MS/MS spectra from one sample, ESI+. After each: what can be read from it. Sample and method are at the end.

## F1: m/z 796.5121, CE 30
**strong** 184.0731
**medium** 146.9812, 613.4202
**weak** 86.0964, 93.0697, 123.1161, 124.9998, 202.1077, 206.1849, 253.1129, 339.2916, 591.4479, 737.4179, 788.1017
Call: Ion C43H75NO10P+, likely [M+H]+ of C43H74NO10P; structure open. (p = 0.95). Elutes at 5.7 min.
Fragment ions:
  86.0964: C5H12N+
  184.0731: C5H15NO4P+
  613.4202: C34H62O7P+

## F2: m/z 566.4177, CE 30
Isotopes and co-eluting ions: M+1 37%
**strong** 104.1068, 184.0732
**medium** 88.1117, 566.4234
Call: Composition C29H61NO7P+; not identified further. (p = 0.97). Elutes at 5.6 min.
Fragment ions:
  88.1117: C5H14N+
  104.1068: C5H14NO+
  184.0732: C5H15NO4P+
  566.4234: precursor

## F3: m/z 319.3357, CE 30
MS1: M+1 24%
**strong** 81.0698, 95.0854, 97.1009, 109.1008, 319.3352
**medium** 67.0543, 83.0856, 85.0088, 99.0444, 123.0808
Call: Composition C23H43+; not identified further. (p = 0.99). Elutes at 6.3 min.
Fragment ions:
  67.0543: C5H7+
  81.0698: C6H9+
  83.0856: C6H11+
  95.0854: C7H11+
  97.1009: C7H13+
  109.1008: C8H13+
  319.3352: precursor

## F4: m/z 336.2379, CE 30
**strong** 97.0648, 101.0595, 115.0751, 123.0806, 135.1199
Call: Composition C16H34NO6+; not identified further. (p = 0.95). Elutes at 5.8 min.
Fragment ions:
  97.0648: C6H9O+
  101.0595: C5H9O2+
  115.0751: C6H11O2+
  123.0806: C8H11O+

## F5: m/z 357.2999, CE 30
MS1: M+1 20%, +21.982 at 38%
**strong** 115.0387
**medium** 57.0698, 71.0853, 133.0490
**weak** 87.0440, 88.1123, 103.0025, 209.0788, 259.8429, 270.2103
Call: Ion C21H41O4+, likely [M+H]+ of C21H40O4; structure open. (p = 0.99). Elutes at 5.4 min.
Fragment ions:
  57.0698: C4H9+
  71.0853: C5H11+
  115.0387: C5H7O3+
  133.0490: C5H9O4+
Ranked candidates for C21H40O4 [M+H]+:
  bis(2-ethylhexyl) pentanedioate, CCCCC(CC)COC(=O)CCCC(=O)OCC(CC)CCCC (14%)
  bis(2-ethylhexyl) 2-methylbutanedioate, CCCCC(CC)COC(=O)CC(C)C(=O)OCC(CC)CCCC (3%)
  not listed (83%)

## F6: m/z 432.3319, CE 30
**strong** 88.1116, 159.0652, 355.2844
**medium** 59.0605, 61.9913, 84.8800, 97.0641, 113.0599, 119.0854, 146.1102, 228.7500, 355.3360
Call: Composition C23H46NO6+; not identified further. (p = 0.98). Elutes at 5.0 min.
Fragment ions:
  97.0641: C6H9O+
  113.0599: C6H9O2+
  119.0854: C9H11+
  159.0652: C7H11O4+
  355.2844: C21H39O4+ (C2H7NO2 lost)

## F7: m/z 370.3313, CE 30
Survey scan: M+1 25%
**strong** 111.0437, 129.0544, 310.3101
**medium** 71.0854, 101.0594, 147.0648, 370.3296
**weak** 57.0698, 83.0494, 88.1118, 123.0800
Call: Composition C22H44NO3+; not identified further. Class: Fatty Acyls. (p = 0.97). Elutes at 5.7 min.
Fragment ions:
  57.0698: C4H9+
  71.0854: C5H11+
  88.1118: C5H14N+
  101.0594: C5H9O2+
  111.0437: C6H7O2+
  129.0544: C6H9O3+
  310.3101: C20H40NO+ (C2H4O2 lost)
  370.3296: precursor

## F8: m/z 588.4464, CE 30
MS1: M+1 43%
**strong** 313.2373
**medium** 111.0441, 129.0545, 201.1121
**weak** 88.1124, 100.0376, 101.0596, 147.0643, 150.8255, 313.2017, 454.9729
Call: Ion C32H62NO8+, likely [M+NH4]+ of C32H58O8; structure open. (p = 0.97). Elutes at 5.4 min.
Fragment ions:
  101.0596: C5H9O2+
  111.0441: C6H7O2+
  129.0545: C6H9O3+
  147.0643: C6H11O4+
  201.1121: C10H17O4+
  313.2373: C18H33O4+

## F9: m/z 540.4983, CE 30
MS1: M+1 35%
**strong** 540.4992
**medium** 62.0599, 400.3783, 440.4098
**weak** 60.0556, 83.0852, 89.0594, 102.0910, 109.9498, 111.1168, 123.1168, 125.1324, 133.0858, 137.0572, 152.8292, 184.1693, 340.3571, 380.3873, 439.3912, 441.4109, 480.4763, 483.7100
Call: Best ion formula, uncertain: C33H66NO4+. (p = 0.77). Elutes at 5.3 min.
Fragment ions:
  62.0599: C2H8NO+
  83.0852: C6H11+
  102.0910: C5H12NO+
  184.1693: C11H22NO+
  340.3571: C22H46NO+
  380.3873: C25H50NO+
  400.3783: C24H50NO3+
  440.4098: C27H54NO3+
  540.4992: precursor

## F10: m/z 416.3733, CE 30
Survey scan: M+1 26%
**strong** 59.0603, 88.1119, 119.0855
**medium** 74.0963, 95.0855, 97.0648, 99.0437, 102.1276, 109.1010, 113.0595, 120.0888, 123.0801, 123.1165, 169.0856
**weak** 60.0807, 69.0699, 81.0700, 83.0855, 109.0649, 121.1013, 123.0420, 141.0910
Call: Composition C24H50NO4+; not identified further. (p = 0.93). Elutes at 5.7 min.
Fragment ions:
  69.0699: C5H9+
  81.0700: C6H9+
  83.0855: C6H11+
  95.0855: C7H11+
  97.0648: C6H9O+
  99.0437: C5H7O2+
  109.0649: C7H9O+
  109.1010: C8H13+
  113.0595: C6H9O2+
  119.0855: C9H11+
  121.1013: C9H13+
  123.0801: C8H11O+
  123.1165: C9H15+
  141.0910: C8H13O2+
  169.0856: C9H13O3+

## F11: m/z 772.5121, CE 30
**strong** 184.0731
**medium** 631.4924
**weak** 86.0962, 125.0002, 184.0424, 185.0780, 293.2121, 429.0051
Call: Composition C41H75NO10P+; not identified further. (p = 0.99). Elutes at 5.2 min.
Fragment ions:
  184.0731: C5H15NO4P+
  631.4924: C39H67O6+

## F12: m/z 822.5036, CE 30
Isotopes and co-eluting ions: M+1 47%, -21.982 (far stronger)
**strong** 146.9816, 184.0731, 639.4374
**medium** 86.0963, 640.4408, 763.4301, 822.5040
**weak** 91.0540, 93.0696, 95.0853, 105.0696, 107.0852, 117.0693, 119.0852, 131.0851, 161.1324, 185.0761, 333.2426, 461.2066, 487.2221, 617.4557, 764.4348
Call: Ion C46H74NNaO8P+, likely [M+Na]+ of C46H74NO8P; structure open. (p = 0.96). Elutes at 6.1 min.
Fragment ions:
  86.0963: C5H12N+
  146.9816: C2H5NaO4P+
  617.4557: C41H61O4+
  763.4301: C43H65NaO8P+ (C3H9N lost)
  822.5040: precursor

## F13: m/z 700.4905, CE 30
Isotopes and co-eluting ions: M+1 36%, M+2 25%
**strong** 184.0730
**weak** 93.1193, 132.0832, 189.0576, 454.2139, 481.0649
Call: Lipid: PC 30:3 (C38H70NO8P, [M+H]+). Sum composition; the individual chains are not resolved. Elutes at 6.1 min.
Fragment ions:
  184.0730: C5H15NO4P+

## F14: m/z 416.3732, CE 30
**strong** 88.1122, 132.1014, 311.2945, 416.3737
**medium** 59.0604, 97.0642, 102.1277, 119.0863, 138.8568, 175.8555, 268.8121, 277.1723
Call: Composition C24H50NO4+; not identified further. (p = 0.92). Elutes at 5.3 min.
Fragment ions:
  88.1122: C5H14N+
  97.0642: C6H9O+
  102.1277: C6H16N+
  132.1014: C6H14NO2+
  311.2945: C20H39O2+
  416.3737: precursor

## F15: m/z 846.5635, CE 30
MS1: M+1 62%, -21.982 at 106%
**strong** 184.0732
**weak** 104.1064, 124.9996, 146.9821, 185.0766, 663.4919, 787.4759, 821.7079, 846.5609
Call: Composition C46H82NNaO9P+; not identified further. This ion alone may not settle the call. (p = 0.90). Elutes at 5.7 min.
Fragment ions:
  663.4919: C34H73NaO8P+
  846.5609: precursor

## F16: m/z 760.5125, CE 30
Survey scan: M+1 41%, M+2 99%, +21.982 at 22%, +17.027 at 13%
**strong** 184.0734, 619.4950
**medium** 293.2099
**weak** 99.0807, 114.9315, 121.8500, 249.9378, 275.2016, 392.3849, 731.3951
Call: Composition C40H75NO10P+; not identified further. (p = 0.97). Elutes at 5.9 min.
Fragment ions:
  99.0807: C6H11O+
  184.0734: C5H15NO4P+
  293.2099: C18H29O3+

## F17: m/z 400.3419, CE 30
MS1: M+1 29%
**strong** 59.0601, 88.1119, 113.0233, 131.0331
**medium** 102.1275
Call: Composition C23H46NO4+; not identified further. (p = 0.96). Elutes at 5.2 min.
Fragment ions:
  88.1119: C5H14N+
  102.1275: C6H16N+
  113.0233: C5H5O3+
  131.0331: C5H7O4+

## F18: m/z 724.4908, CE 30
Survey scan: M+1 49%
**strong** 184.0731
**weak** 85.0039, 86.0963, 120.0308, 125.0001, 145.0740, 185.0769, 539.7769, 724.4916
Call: Lipid: PC 32:5 (C40H70NO8P, [M+H]+). Sum composition; the individual chains are not resolved. Elutes at 6.0 min.
Fragment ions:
  184.0731: C5H15NO4P+
  724.4916: precursor

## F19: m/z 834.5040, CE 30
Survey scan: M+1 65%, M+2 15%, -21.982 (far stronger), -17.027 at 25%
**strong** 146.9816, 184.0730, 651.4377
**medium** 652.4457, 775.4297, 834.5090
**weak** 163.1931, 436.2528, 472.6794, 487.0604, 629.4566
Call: Composition C47H74NNaO8P+; not identified further. (p = 0.93). Elutes at 5.9 min.
Fragment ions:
  146.9816: C2H5NaO4P+
  629.4566: C42H61O4+
  775.4297: C44H65NaO8P+ (C3H9N lost)
  834.5090: precursor

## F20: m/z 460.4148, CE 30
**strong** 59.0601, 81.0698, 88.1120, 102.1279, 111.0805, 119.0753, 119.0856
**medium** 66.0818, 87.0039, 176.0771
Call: Composition C30H54NO2+; not identified further. (p = 0.91). Elutes at 5.8 min.
Fragment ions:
  81.0698: C6H9+
  88.1120: C5H14N+
  102.1279: C6H16N+
  111.0805: C7H11O+
  119.0856: C9H11+

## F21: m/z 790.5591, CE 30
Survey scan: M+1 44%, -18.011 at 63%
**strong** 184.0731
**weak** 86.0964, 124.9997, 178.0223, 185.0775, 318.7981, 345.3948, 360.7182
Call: Ion C42H81NO10P+, likely [M+H]+ of C42H80NO10P; structure open. (p = 0.94). Elutes at 5.9 min.
Fragment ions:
  184.0731: C5H15NO4P+

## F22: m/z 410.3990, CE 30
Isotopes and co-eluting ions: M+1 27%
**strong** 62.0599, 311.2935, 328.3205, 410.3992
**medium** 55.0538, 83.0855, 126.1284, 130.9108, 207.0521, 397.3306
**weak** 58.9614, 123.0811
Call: NAE 24:1, C26H51NO2, [M+H]+; N-acylethanolamine by its class-specific fragments. Elutes at 6.0 min.
Fragment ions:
  55.0538: C4H7+
  62.0599: C2H8NO+
  83.0855: C6H11+
  123.0811: C8H11O+
  126.1284: C8H16N+
  311.2935: C20H39O2+ (C6H13N lost)
  328.3205: C20H42NO2+ (C6H10 lost)
  410.3992: precursor

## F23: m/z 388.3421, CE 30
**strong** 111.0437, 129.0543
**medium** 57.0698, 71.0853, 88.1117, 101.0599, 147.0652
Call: Composition C22H46NO4+; not identified further. (p = 1.00). Elutes at 5.6 min.
Fragment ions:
  57.0698: C4H9+
  71.0853: C5H11+
  101.0599: C5H9O2+
  111.0437: C6H7O2+
  129.0543: C6H9O3+
  147.0652: C6H11O4+

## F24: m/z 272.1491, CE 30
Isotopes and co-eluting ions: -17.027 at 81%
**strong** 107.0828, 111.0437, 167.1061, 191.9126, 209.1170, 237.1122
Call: Ion C13H22NO5+, likely [M+NH4]+ of C13H18O5; structure open. (p = 0.94). Elutes at 5.8 min.
Fragment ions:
  111.0437: C6H7O2+
  167.1061: C10H15O2+
  209.1170: C12H17O3+ (CH5NO2 lost)
  237.1122: C13H17O4+ (H2O + NH3 lost)

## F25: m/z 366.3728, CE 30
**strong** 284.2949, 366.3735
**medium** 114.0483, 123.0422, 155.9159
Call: Composition C24H48NO+; not identified further. (p = 0.96). Elutes at 5.0 min.
Fragment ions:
  284.2949: C18H38NO+ (C6H10 lost)
  366.3735: precursor

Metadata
MS platform: Thermo Orbitrap ID-X Tribrid
Method: positive mode lipidomics, C18
Run type: pooled QC
Sample: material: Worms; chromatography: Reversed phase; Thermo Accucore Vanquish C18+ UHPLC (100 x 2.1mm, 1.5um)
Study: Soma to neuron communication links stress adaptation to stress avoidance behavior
